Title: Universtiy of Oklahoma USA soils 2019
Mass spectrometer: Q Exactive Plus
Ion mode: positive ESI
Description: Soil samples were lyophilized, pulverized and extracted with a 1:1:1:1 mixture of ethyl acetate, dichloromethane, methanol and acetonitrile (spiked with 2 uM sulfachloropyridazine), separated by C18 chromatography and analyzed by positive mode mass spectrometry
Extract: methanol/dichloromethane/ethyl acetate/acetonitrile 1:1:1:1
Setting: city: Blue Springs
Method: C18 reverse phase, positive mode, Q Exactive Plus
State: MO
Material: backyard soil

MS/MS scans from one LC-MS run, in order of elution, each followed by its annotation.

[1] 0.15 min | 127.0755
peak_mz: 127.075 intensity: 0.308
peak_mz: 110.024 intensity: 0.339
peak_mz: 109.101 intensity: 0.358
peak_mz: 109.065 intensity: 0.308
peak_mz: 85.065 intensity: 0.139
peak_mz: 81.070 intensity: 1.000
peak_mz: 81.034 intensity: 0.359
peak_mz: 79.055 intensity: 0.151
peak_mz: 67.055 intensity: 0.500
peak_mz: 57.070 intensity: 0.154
C7H11O2+; most likely C7H10O2 as [M+H]+. No structure assigned.
Annotated peaks: 57.070 = C4H9+ (loss of C3H2O2) | 67.055 = C5H7+ (loss of C2H4O2) | 79.055 = C6H7+ (loss of CH4O2) | 81.034 = C5H5O+ (loss of C2H6O) | 81.070 = C6H9+ (loss of CH2O2) | 85.065 = C5H9O+ (loss of C2H2O) | 109.065 = C7H9O+ (loss of H2O) | 127.075 = precursor

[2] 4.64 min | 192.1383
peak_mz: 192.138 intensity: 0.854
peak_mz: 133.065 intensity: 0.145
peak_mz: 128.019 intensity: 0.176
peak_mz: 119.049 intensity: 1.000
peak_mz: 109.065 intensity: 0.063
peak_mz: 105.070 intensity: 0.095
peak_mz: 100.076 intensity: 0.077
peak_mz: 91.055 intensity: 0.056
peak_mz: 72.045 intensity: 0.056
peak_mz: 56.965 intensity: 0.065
Composition C12H18NO+; not identified further. Likely class: Benzene and substituted derivatives.
Annotated peaks: 72.045 = C3H6NO+ | 91.055 = C7H7+ | 100.076 = C5H10NO+ (loss of C7H8) | 105.070 = C8H9+ (loss of C4H9NO) | 109.065 = C7H9O+ (loss of C5H9N) | 119.049 = C8H7O+ (loss of C4H11N) | 133.065 = C9H9O+ (loss of C3H9N) | 192.138 = precursor

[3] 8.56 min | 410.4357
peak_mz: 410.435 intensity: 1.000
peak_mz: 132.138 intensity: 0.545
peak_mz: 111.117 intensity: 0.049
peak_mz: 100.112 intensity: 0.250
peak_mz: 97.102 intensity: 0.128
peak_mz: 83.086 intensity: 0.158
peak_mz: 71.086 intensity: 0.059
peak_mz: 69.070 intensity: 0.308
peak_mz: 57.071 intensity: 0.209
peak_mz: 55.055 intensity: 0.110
C27H56NO+; most likely C27H55NO as [M+H]+. No structure assigned.
Annotated peaks: 55.055 = C4H7+ | 57.071 = C4H9+ | 69.070 = C5H9+ | 71.086 = C5H11+ | 83.086 = C6H11+ | 97.102 = C7H13+ | 100.112 = C6H14N+ | 111.117 = C8H15+ | 132.138 = C7H18NO+ | 410.435 = precursor

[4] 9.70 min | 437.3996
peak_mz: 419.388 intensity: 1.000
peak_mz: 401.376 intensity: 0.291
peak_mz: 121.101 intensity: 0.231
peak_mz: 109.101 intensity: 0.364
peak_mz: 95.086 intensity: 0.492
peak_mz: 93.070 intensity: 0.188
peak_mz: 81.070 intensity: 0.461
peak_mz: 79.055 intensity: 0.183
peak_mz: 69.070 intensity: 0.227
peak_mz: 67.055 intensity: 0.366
Composition C28H53O3+; not identified further. Likely class: Fatty Acyls.
Annotated peaks: 67.055 = C5H7+ | 69.070 = C5H9+ | 79.055 = C6H7+ | 81.070 = C6H9+ | 93.070 = C7H9+ | 95.086 = C7H11+ | 109.101 = C8H13+ | 121.101 = C9H13+ | 401.376 = C28H49O+ (loss of 2 H2O) | 419.388 = C28H51O2+ (loss of H2O)

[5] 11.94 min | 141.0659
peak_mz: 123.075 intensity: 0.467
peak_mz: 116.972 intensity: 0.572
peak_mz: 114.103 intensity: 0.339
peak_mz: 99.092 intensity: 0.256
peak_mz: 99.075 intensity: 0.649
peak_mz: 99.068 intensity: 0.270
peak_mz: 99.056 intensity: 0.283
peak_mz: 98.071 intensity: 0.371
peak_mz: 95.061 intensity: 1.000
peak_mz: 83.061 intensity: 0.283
C6H9N2O2+; most likely C6H8N2O2 as [M+H]+. No structure assigned.
Annotated peaks: 83.061 = C4H7N2+ (loss of C2H2O2) | 95.061 = C5H7N2+ (loss of CH2O2) | 99.056 = C4H7N2O+ (loss of C2H2O)
